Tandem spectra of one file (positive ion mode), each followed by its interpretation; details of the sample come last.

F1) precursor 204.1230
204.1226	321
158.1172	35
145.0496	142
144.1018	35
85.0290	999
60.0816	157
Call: Composition C9H18NO4+; not identified further. Class: Carboxylic acids and derivatives. Retention time: 0.4 min.
Assigned peaks: 60.0816 = C3H10N+ (loss of C6H8O4); 85.0290 = C4H5O2+ (loss of C5H13NO2); 145.0496 = C6H9O4+ (loss of C3H9N); 204.1226 = C9H18NO4+ (precursor)

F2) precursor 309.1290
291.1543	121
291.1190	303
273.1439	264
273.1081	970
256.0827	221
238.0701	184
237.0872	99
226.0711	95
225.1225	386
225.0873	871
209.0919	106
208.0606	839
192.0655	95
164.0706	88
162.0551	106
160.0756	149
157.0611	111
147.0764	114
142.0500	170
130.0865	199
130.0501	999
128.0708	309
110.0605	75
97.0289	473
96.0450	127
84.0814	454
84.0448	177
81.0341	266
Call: Likely formula C11H20N2O8 ([M+H]+, ion C11H21N2O8+). Class: Carboxylic acids and derivatives. Retention time: 0.4 min.
Candidates for C11H20N2O8 [M+H]+, with the chance of each: NC(=O)CCC(NCC(=O)C(O)C(O)C(O)CO)C(=O)O: 0.45; NC(=O)CCC(NC(C=O)C(O)C(O)C(O)CO)C(=O)O (in silico): 0.03; not listed: 0.52
Assigned peaks: 81.0341 = C5H5O+; 84.0448 = C4H6NO+; 84.0814 = C5H10N+; 96.0450 = C5H6NO+; 97.0289 = C5H5O2+; 110.0605 = C6H8NO+ (loss of C5H13NO7); 128.0708 = C6H10NO2+ (loss of C5H11NO6); 130.0501 = C5H8NO3+ (loss of C6H13NO5); 130.0865 = C6H12NO2+ (loss of C5H9NO6); 142.0500 = C6H8NO3+ (loss of C5H13NO5); 147.0764 = C5H11N2O3+ (loss of C6H10O5); 157.0611 = C6H9N2O3+ (loss of C5H12O5); 160.0756 = C10H10NO+ (loss of CH11NO7); 162.0551 = C9H8NO2+ (loss of C2H13NO6); 164.0706 = C9H10NO2+ (loss of C2H11NO6); 192.0655 = C10H10NO3+ (loss of CH11NO5); 208.0606 = C10H10NO4+ (loss of CH11NO4); 209.0919 = C10H13N2O3+ (loss of CH8O5); 225.0873 = C10H13N2O4+ (loss of CH8O4); 226.0711 = C10H12NO5+ (loss of CH9NO3); 237.0872 = C11H13N2O4+ (loss of H8O4); 256.0827 = C11H14NO6+ (loss of 2 H2O + NH3); 273.1081 = C11H17N2O6+ (loss of 2 H2O); 291.1190 = C11H19N2O7+ (loss of H2O)

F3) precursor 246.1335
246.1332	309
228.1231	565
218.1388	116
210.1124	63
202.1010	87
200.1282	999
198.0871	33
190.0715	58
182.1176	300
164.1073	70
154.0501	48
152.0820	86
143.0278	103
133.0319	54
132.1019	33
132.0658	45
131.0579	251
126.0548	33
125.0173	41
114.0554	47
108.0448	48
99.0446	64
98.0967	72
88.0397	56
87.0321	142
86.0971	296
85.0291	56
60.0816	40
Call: Composition C11H20NO5+; not identified further. Class: Carboxylic acids and derivatives. Retention time: 0.5 min.
Assigned peaks: 85.0291 = C4H5O2+ (loss of C7H15NO3); 86.0971 = C5H12N+ (loss of C6H8O5); 88.0397 = C3H6NO2+ (loss of C8H14O3); 98.0967 = C6H12N+ (loss of C5H8O5); 99.0446 = C5H7O2+ (loss of C6H13NO3); 108.0448 = C6H6NO+ (loss of C5H14O4); 114.0554 = C5H8NO2+ (loss of C6H12O3); 132.0658 = C5H10NO3+ (loss of C6H10O2); 164.1073 = C10H14NO+ (loss of CH6O4); 182.1176 = C10H16NO2+ (loss of CH2O2 + H2O); 190.0715 = C7H12NO5+ (loss of C4H8); 200.1282 = C10H18NO3+ (loss of CH2O2); 210.1124 = C11H16NO3+ (loss of 2 H2O); 218.1388 = C10H20NO4+ (loss of CO); 228.1231 = C11H18NO4+ (loss of H2O); 246.1332 = C11H20NO5+ (precursor)

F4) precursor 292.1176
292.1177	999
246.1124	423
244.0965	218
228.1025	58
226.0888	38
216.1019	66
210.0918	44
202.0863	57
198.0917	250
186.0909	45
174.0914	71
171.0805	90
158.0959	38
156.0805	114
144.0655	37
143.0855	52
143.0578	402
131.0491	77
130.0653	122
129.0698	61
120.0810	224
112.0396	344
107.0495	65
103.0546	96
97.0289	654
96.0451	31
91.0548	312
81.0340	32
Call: Best ion formula, uncertain: C15H18NO5+. Retention time: 0.5 min.
Assigned peaks: 81.0340 = C5H5O+; 91.0548 = C7H7+; 96.0451 = C5H6NO+ (loss of C10H12O4); 97.0289 = C5H5O2+ (loss of C10H13NO3); 103.0546 = C8H7+ (loss of C7H11NO5); 107.0495 = C7H7O+ (loss of C8H11NO4); 112.0396 = C5H6NO2+ (loss of C10H12O3); 120.0810 = C8H10N+ (loss of C7H8O5); 129.0698 = C10H9+ (loss of C5H9NO5); 130.0653 = C9H8N+ (loss of C6H10O5); 131.0491 = C9H7O+ (loss of C6H11NO4); 143.0855 = C11H11+ (loss of C4H7NO5); 144.0655 = C6H10NO3+ (loss of C9H8O2); 156.0805 = C11H10N+ (loss of C4H8O5); 158.0959 = C11H12N+ (loss of C4H6O5); 171.0805 = C12H11O+ (loss of C3H7NO4); 174.0914 = C11H12NO+ (loss of C4H6O4); 186.0909 = C12H12NO+ (loss of C3H6O4); 198.0917 = C13H12NO+ (loss of C2H6O4); 202.0863 = C12H12NO2+ (loss of C3H6O3); 210.0918 = C14H12NO+ (loss of CH6O4); 216.1019 = C13H14NO2+ (loss of C2H4O3); 228.1025 = C14H14NO2+ (loss of CH2O2 + H2O); 244.0965 = C14H14NO3+ (loss of CH4O2); 246.1124 = C14H16NO3+ (loss of CH2O2); 292.1177 = C15H18NO5+ (precursor)

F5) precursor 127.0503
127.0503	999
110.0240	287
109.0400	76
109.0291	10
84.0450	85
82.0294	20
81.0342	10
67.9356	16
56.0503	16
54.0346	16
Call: Thymine, C5H6N2O2, [M+H]+, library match (level 2). SMILES Oc1nc(O)ncc1C. (Organoheterocyclic compounds > Diazines). Retention time: 0.5 min.
Assigned peaks: 54.0346 = C3H4N+ (loss of C2H3NO2); 56.0503 = C3H6N+ (loss of C2HNO2); 82.0294 = C4H4NO+ (loss of CH3NO); 84.0450 = C4H6NO+ (loss of HNCO); 109.0400 = C5H5N2O+ (loss of H2O); 110.0240 = C5H4NO2+ (loss of NH3); 127.0503 = C5H7N2O2+ (precursor)

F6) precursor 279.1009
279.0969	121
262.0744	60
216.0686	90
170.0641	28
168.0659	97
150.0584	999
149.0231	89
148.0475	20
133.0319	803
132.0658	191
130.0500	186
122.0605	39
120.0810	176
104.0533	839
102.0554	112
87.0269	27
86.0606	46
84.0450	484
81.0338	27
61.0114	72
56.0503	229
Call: gamma-Glutamylmethionine, C10H18N2O5S, [M+H]+, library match (level 2). SMILES CSCCC(N=C(O)CCC(N)C(=O)O)C(=O)O. (Organic acids and derivatives > Carboxylic acids and derivatives). Retention time: 0.5 min.
Assigned peaks: 56.0503 = C3H6N+; 61.0114 = C2H5S+; 84.0450 = C4H6NO+ (loss of C6H13NO4S); 86.0606 = C4H8NO+ (loss of C6H11NO4S); 87.0269 = C4H7S+ (loss of C6H12N2O5); 102.0554 = C4H8NO2+ (*CCC(N)C(=O)O); 104.0533 = C4H10NS+ (loss of C6H9NO5); 122.0605 = C7H8NO+ (loss of C3H11NO4S); 130.0500 = C5H8NO3+ (loss of C5H11NO2S); 133.0319 = C5H9O2S+ (*C(CCSC)C(=O)O); 150.0584 = C5H12NO2S+ (loss of C5H7NO3); 168.0659 = C8H10NO3+ (loss of C2H9NO2S); 170.0641 = C8H12NOS+ (loss of C2H7NO4); 216.0686 = C9H14NO3S+ (loss of CH5NO2); 262.0744 = C10H16NO5S+ (loss of NH3)

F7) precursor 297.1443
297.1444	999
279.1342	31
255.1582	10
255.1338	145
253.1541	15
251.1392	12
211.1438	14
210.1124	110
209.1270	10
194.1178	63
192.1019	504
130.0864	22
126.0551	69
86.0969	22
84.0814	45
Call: Likely formula C14H20N2O5 ([M+H]+, ion C14H21N2O5+). Class: Carboxylic acids and derivatives. Retention time: 0.5 min.
Candidates for C14H20N2O5 [M+H]+, with the chance of each: CC(=O)NC(CCCCn1cc(O)c(=O)cc1C)C(=O)O (in silico): 0.10; CC(=O)NC(CCCCn1ccc(=O)c(O)c1C)C(=O)O (in silico): 0.05; CC(=O)NC(CCCCNCC(=O)c1ccco1)C(=O)O (in silico): 0.03; not listed: 0.82
Assigned peaks: 84.0814 = C5H10N+; 86.0969 = C5H12N+; 126.0551 = C6H8NO2+ (loss of C8H13NO3); 130.0864 = C6H12NO2+ (loss of C8H9NO3); 192.1019 = C11H14NO2+ (loss of C3H7NO3); 194.1178 = C11H16NO2+ (loss of C3H5NO3); 210.1124 = C11H16NO3+ (loss of C3H5NO2); 255.1338 = C12H19N2O4+ (loss of C2H2O); 279.1342 = C14H19N2O4+ (loss of H2O); 297.1444 = C14H21N2O5+ (precursor)

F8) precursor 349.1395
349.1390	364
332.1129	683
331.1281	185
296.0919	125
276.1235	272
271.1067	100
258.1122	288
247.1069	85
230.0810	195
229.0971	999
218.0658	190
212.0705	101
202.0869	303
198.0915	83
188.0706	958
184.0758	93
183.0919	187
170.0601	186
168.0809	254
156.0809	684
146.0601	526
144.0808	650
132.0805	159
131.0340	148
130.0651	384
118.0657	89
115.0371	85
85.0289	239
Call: Level 3: related to the [M+H]+ ion of 1-beta-D-Glucopyranosyl-L-tryptophan, NC(Cc1cn(C2OC(CO)C(O)C(O)C2O)c2ccccc12)C(=O)O, with -H2O (-18.0106 Da). (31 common, 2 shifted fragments) Ion formula C17H21N2O6+. Most simply water lost: an anhydro form, or an in-source dehydration ion of the same compound, position undetermined. The formula is firmer than the structure. Retention time: 0.7 min.
Assigned peaks: 85.0289 = C4H5O2+; 118.0657 = C8H8N+; 130.0651 = C9H8N+; 132.0805 = C9H10N+; 144.0808 = C10H10N+; 146.0601 = C9H8NO+; 156.0809 = C11H10N+ (loss of C6H11NO6); 168.0809 = C12H10N+ (loss of C5H11NO6); 170.0601 = C11H8NO+ (loss of C6H13NO5); 183.0919 = C12H11N2+ (loss of C5H10O6); 184.0758 = C12H10NO+ (loss of C5H11NO5); 188.0706 = C11H10NO2+ (loss of C6H11NO4); 198.0915 = C13H12NO+ (loss of C4H9NO5); 202.0869 = C12H12NO2+ (loss of C5H9NO4); 212.0705 = C13H10NO2+ (loss of C4H11NO4); 218.0658 = C8H12NO6+ (loss of C9H9N); 229.0971 = C13H13N2O2+ (loss of C4H8O4); 230.0810 = C13H12NO3+ (loss of C4H9NO3); 258.1122 = C15H16NO3+ (loss of C2H5NO3); 276.1235 = C15H18NO4+ (loss of C2H3NO2); 296.0919 = C17H14NO4+ (loss of 2 H2O + NH3); 332.1129 = C17H18NO6+ (loss of NH3); 349.1390 = C17H21N2O6+ (precursor)

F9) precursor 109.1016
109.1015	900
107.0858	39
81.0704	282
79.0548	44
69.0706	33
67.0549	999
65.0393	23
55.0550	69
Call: Composition C8H13+; not identified further. Retention time: 3.2 min.
Assigned peaks: 55.0550 = C4H7+ (loss of C4H6); 67.0549 = C5H7+ (loss of C3H6); 79.0548 = C6H7+ (loss of C2H6); 81.0704 = C6H9+ (loss of C2H4); 109.1015 = C8H13+ (precursor)

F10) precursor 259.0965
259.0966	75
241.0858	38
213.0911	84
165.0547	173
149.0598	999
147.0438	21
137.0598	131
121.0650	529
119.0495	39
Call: Best structure, with high confidence: O-Desmethylangolensin, CC(C(=O)c1ccc(O)cc1O)c1ccc(O)cc1 (C15H14O4, [M+H]+). Class: Stilbenes. Retention time: 3.6 min.
Candidates for C15H14O4 [M+H]+, with the chance of each: O-Desmethylangolensin, CC(C(=O)c1ccc(O)cc1O)c1ccc(O)cc1: 0.97; not listed: 0.03
Assigned peaks: 121.0650 = C8H9O+ (*C(C)c1ccc(O)cc1); 137.0598 = C8H9O2+ (loss of C7H6O2); 149.0598 = C9H9O2+ (*C(=O)C(C)c1ccc(O)cc1); 165.0547 = C9H9O3+ (*C(C)C(=O)c1ccc(O)cc1O); 213.0911 = C14H13O2+ (loss of CH2O2); 259.0966 = C15H15O4+ (precursor)

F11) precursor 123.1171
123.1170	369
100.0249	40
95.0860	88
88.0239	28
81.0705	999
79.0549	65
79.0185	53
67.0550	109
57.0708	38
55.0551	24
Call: Composition C9H15+; not identified further. Retention time: 3.7 min.
Assigned peaks: 67.0550 = C5H7+ (loss of C4H8); 79.0549 = C6H7+ (loss of C3H8); 81.0705 = C6H9+ (loss of C3H6); 95.0860 = C7H11+ (loss of C2H4); 123.1170 = C9H15+ (precursor)

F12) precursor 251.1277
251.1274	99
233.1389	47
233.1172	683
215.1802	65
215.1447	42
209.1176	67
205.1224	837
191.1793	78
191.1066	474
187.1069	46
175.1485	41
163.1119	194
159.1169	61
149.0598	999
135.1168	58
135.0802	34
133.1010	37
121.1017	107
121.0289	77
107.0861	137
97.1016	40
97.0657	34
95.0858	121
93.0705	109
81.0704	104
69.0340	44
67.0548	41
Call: Likely formula C14H18O4 ([M+H]+, ion C14H19O4+). Class: Organooxygen compounds. Retention time: 4.6 min.
Candidates for C14H18O4 [M+H]+, with the chance of each: 5-(4-ethoxyphenyl)-3-methyl-5-oxopentanoic acid, CCOc1ccc(C(=O)CC(C)CC(=O)O)cc1: 0.22; 6-(4-ethoxyphenyl)-6-oxohexanoic acid, CCOc1ccc(C(=O)CCCCC(=O)O)cc1: 0.17; not listed: 0.61
Assigned peaks: 67.0548 = C5H7+ (loss of C9H12O4); 69.0340 = C4H5O+ (loss of C10H14O3); 81.0704 = C6H9+ (loss of C8H10O4); 93.0705 = C7H9+ (loss of C7H10O4); 95.0858 = C7H11+ (loss of C7H8O4); 107.0861 = C8H11+ (loss of C6H8O4); 121.0289 = C7H5O2+ (loss of C7H14O2); 121.1017 = C9H13+ (loss of C5H6O4); 135.1168 = C10H15+ (loss of C4H4O4); 149.0598 = C9H9O2+ (loss of C5H10O2); 159.1169 = C12H15+ (loss of C2H4O4); 163.1119 = C11H15O+ (loss of C3H4O3); 191.1066 = C12H15O2+ (loss of C2H4O2); 205.1224 = C13H17O2+ (loss of CH2O2); 209.1176 = C12H17O3+ (loss of C2H2O); 233.1172 = C14H17O3+ (loss of H2O); 251.1274 = C14H19O4+ (precursor)

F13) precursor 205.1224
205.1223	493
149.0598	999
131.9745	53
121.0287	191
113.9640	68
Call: Composition C13H17O2+; not identified further. Class: Organooxygen compounds. Possibly formed in the source. Retention time: 4.6 min.
Assigned peaks: 121.0287 = C7H5O2+ (loss of C6H12); 149.0598 = C9H9O2+ (loss of C4H8); 205.1223 = C13H17O2+ (precursor)

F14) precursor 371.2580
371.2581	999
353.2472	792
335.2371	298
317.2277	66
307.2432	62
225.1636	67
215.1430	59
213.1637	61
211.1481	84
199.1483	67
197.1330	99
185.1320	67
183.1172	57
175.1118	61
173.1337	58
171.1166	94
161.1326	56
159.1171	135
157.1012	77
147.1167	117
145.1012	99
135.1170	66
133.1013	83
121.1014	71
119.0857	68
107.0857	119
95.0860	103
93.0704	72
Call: Composition C24H35O3+; not identified further. Class: Steroids and steroid derivatives. Retention time: 4.9 min.
Assigned peaks: 93.0704 = C7H9+; 95.0860 = C7H11+; 107.0857 = C8H11+; 119.0857 = C9H11+; 121.1014 = C9H13+; 133.1013 = C10H13+; 135.1170 = C10H15+; 145.1012 = C11H13+; 147.1167 = C11H15+; 157.1012 = C12H13+; 159.1171 = C12H15+; 161.1326 = C12H17+; 171.1166 = C13H15+; 173.1337 = C13H17+ (loss of C11H18O3); 175.1118 = C12H15O+ (loss of C12H20O2); 183.1172 = C14H15+ (loss of C10H20O3); 185.1320 = C14H17+ (loss of C10H18O3); 197.1330 = C15H17+ (loss of C9H18O3); 199.1483 = C15H19+ (loss of C9H16O3); 211.1481 = C16H19+ (loss of C8H16O3); 213.1637 = C16H21+ (loss of C8H14O3); 215.1430 = C15H19O+ (loss of C9H16O2); 225.1636 = C17H21+ (loss of C7H14O3); 307.2432 = C23H31+ (loss of CH2O2 + H2O); 317.2277 = C24H29+ (loss of 3 H2O); 335.2371 = C24H31O+ (loss of 2 H2O); 353.2472 = C24H33O2+ (loss of H2O); 371.2581 = C24H35O3+ (precursor)

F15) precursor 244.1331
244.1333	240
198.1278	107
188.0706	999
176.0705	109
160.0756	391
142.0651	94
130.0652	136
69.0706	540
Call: Likely formula C15H17NO2 ([M+H]+, ion C15H18NO2+). Class: Indoles and derivatives. Retention time: 5.1 min.
Candidates for C15H17NO2 [M+H]+, with the chance of each: Monaprenylindole A, CC(C)=CCc1ccc2c(CC(=O)O)c[nH]c2c1: 0.10; CC(C)=CCOC(=O)Cc1c[nH]c2ccccc12 (in silico): 0.06; not listed: 0.84
Assigned peaks: 69.0706 = C5H9+ (loss of C10H9NO2); 130.0652 = C9H8N+ (loss of C6H10O2); 142.0651 = C10H8N+ (loss of C5H10O2); 160.0756 = C10H10NO+ (loss of C5H8O); 176.0705 = C10H10NO2+ (loss of C5H8); 188.0706 = C11H10NO2+ (loss of C4H8); 198.1278 = C14H16N+ (loss of CH2O2); 244.1333 = C15H18NO2+ (precursor)

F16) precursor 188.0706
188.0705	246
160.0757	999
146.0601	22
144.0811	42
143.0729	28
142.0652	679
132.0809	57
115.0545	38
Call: Composition C11H10NO2+; not identified further. Retention time: 5.1 min.
Assigned peaks: 132.0809 = C9H10N+ (loss of C2O2); 142.0652 = C10H8N+ (loss of CH2O2); 144.0811 = C10H10N+ (loss of CO2); 160.0757 = C10H10NO+ (loss of CO); 188.0705 = C11H10NO2+ (precursor)

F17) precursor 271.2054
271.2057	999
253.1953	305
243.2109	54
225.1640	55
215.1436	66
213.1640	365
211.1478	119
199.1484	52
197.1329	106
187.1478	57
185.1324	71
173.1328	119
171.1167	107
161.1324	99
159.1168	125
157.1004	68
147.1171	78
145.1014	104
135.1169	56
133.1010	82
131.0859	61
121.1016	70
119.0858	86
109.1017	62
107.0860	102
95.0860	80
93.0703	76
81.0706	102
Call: Composition C19H27O+; not identified further. Class: Steroids and steroid derivatives. Retention time: 6.0 min.
Candidates, with the chance of each: Dehydroepiandrosterone, CC12CCC3C(CC=C4CC(O)CCC43C)C1CCC2=O as [M+H-H2O]+: 0.30; CC12CCCC=C1CCC1C2=CCC2(C)C(=O)CCC12 as [M+H]+: 0.07; CC12CCC3C(C(O)C=C4CCCCC43C)C1CCC2=O as [M+H-H2O]+: 0.05; CC12CCC3C(CC=C4CCCC(O)C43C)C1CCC2=O as [M+H-H2O]+: 0.04; CC12CCC3C(CC=C4CCC(O)CC43C)C1CCC2=O as [M+H-H2O]+: 0.03; not listed: 0.51
Assigned peaks: 81.0706 = C6H9+ (loss of C13H18O); 93.0703 = C7H9+ (loss of C12H18O); 95.0860 = C7H11+ (loss of C12H16O); 107.0860 = C8H11+ (loss of C11H16O); 109.1017 = C8H13+ (loss of C11H14O); 119.0858 = C9H11+ (loss of C10H16O); 121.1016 = C9H13+ (loss of C10H14O); 131.0859 = C10H11+ (loss of C9H16O); 133.1010 = C10H13+ (loss of C9H14O); 135.1169 = C10H15+ (loss of C9H12O); 145.1014 = C11H13+ (loss of C8H14O); 147.1171 = C11H15+ (loss of C8H12O); 159.1168 = C12H15+ (loss of C7H12O); 161.1324 = C12H17+ (loss of C7H10O); 171.1167 = C13H15+ (loss of C6H12O); 173.1328 = C13H17+ (loss of C6H10O); 185.1324 = C14H17+ (loss of C5H10O); 187.1478 = C14H19+ (loss of C5H8O); 197.1329 = C15H17+ (loss of C4H10O); 199.1484 = C15H19+ (loss of C4H8O); 211.1478 = C16H19+ (loss of C3H8O); 213.1640 = C16H21+ (loss of C3H6O); 215.1436 = C15H19O+ (loss of C4H8); 225.1640 = C17H21+ (loss of C2H6O); 243.2109 = C18H27+ (loss of CO); 253.1953 = C19H25+ (loss of H2O); 271.2057 = C19H27O+ (precursor)

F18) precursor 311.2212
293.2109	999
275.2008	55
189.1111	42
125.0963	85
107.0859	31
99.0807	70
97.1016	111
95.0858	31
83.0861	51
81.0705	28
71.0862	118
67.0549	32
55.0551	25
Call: Likely formula C18H30O4 ([M+H]+, ion C18H31O4+). Class: Fatty Acyls. Retention time: 6.1 min.
Assigned peaks: 71.0862 = C5H11+; 83.0861 = C6H11+; 97.1016 = C7H13+; 99.0807 = C6H11O+; 125.0963 = C8H13O+ (loss of C10H18O3); 275.2008 = C18H27O2+ (loss of 2 H2O); 293.2109 = C18H29O3+ (loss of H2O)

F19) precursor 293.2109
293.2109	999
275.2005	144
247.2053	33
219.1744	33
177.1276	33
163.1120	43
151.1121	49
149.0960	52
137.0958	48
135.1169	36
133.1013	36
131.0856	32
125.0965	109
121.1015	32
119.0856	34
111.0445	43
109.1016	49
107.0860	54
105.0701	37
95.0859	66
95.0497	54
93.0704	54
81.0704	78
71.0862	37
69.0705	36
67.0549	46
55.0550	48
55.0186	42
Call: Composition C18H29O3+; not identified further. Class: Fatty Acyls. Retention time: 6.2 min.
Assigned peaks: 55.0186 = C3H3O+; 55.0550 = C4H7+; 67.0549 = C5H7+; 69.0705 = C5H9+; 71.0862 = C5H11+; 81.0704 = C6H9+; 93.0704 = C7H9+; 95.0497 = C6H7O+ (loss of C12H22O2); 95.0859 = C7H11+ (loss of C11H18O3); 105.0701 = C8H9+ (loss of C10H20O3); 107.0860 = C8H11+ (loss of C10H18O3); 109.1016 = C8H13+ (loss of C10H16O3); 111.0445 = C6H7O2+ (loss of C12H22O); 119.0856 = C9H11+ (loss of C9H18O3); 121.1015 = C9H13+ (loss of C9H16O3); 125.0965 = C8H13O+ (loss of C10H16O2); 131.0856 = C10H11+ (loss of C8H18O3); 133.1013 = C10H13+ (loss of C8H16O3); 135.1169 = C10H15+ (loss of C8H14O3); 137.0958 = C9H13O+ (loss of C9H16O2); 149.0960 = C10H13O+ (loss of C8H16O2); 151.1121 = C10H15O+ (loss of C8H14O2); 163.1120 = C11H15O+ (loss of C7H14O2); 177.1276 = C12H17O+ (loss of C6H12O2); 219.1744 = C15H23O+ (loss of C3H6O2); 247.2053 = C17H27O+ (loss of CH2O2); 275.2005 = C18H27O2+ (loss of H2O); 293.2109 = C18H29O3+ (precursor)

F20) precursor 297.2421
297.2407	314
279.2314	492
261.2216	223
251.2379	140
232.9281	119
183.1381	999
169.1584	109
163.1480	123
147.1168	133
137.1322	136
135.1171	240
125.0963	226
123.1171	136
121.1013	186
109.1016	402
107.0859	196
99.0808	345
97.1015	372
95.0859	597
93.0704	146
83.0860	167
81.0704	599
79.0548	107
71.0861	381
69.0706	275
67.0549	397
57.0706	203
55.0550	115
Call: Composition C18H33O3+; not identified further. Retention time: 6.9 min.
Assigned peaks: 55.0550 = C4H7+; 57.0706 = C4H9+; 67.0549 = C5H7+; 69.0706 = C5H9+; 71.0861 = C5H11+; 79.0548 = C6H7+; 81.0704 = C6H9+; 83.0860 = C6H11+; 93.0704 = C7H9+; 95.0859 = C7H11+; 97.1015 = C7H13+; 99.0808 = C6H11O+ (loss of C12H22O2); 107.0859 = C8H11+ (loss of C10H22O3); 109.1016 = C8H13+ (loss of C10H20O3); 121.1013 = C9H13+ (loss of C9H20O3); 123.1171 = C9H15+ (loss of C9H18O3); 125.0963 = C8H13O+ (loss of C10H20O2); 135.1171 = C10H15+ (loss of C8H18O3); 137.1322 = C10H17+ (loss of C8H16O3); 147.1168 = C11H15+ (loss of C7H18O3); 163.1480 = C12H19+ (loss of C6H14O3); 169.1584 = C11H21O+ (loss of C7H12O2); 183.1381 = C11H19O2+ (loss of C7H14O); 251.2379 = C17H31O+ (loss of CH2O2); 261.2216 = C18H29O+ (loss of 2 H2O); 279.2314 = C18H31O2+ (loss of H2O); 297.2407 = C18H33O3+ (precursor)

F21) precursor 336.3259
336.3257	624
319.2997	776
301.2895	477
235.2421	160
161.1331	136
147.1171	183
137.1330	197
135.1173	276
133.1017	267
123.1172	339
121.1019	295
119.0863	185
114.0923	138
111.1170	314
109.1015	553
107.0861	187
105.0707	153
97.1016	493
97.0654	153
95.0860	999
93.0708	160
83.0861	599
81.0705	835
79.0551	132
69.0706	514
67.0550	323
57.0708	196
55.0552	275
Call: Likely formula C22H41NO ([M+H]+, ion C22H42NO+). Retention time: 7.3 min.
Assigned peaks: 55.0552 = C4H7+; 57.0708 = C4H9+; 67.0550 = C5H7+; 69.0706 = C5H9+; 79.0551 = C6H7+; 81.0705 = C6H9+; 83.0861 = C6H11+; 93.0708 = C7H9+; 95.0860 = C7H11+; 97.0654 = C6H9O+; 97.1016 = C7H13+; 105.0707 = C8H9+; 107.0861 = C8H11+; 109.1015 = C8H13+; 111.1170 = C8H15+; 114.0923 = C6H12NO+; 119.0863 = C9H11+; 121.1019 = C9H13+; 123.1172 = C9H15+; 133.1017 = C10H13+; 135.1173 = C10H15+; 137.1330 = C10H17+ (loss of C12H25NO); 147.1171 = C11H15+ (loss of C11H27NO); 161.1331 = C12H17+ (loss of C10H25NO); 235.2421 = C17H31+ (loss of C5H11NO); 301.2895 = C22H37+ (loss of H2O + NH3); 319.2997 = C22H39O+ (loss of NH3); 336.3257 = C22H42NO+ (precursor)

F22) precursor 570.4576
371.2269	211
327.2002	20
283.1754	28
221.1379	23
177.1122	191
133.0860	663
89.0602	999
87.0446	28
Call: Likely formula C29H60O9 ([M+NH4]+, ion C29H64NO9+). Class: Organooxygen compounds. Retention time: 7.3 min.
Candidates for C29H60O9 [M+NH4]+, with the chance of each: CCCCCCCCCCCC(C)OCCOCCOCCOCCOCCOCCOCCOCCO: 0.26; CCCCCCCCCCCCCOCCOCCOCCOCCOCCOCCOCCOCCO: 0.14; CCCCCCCCCCC(CC)OCCOCCOCCOCCOCCOCCOCCOCCO (in silico): 0.04; CCCCCCC(CCCCCC)OCCOCCOCCOCCOCCOCCOCCOCCO (in silico): 0.03; not listed: 0.53
Assigned peaks: 89.0602 = C4H9O2+; 133.0860 = C6H13O3+; 177.1122 = C8H17O4+

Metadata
Source: Mus musculus
Instrument: Q Exactive
Sample metadata: method: C18 RP UHPLC, Q Exactive, positive mode; extract: 80% methanol; material: blood serum; treatment: LCMV infection (lymphocytic choriomeningitis virus)
Title: Lab Serum Samples 11122019
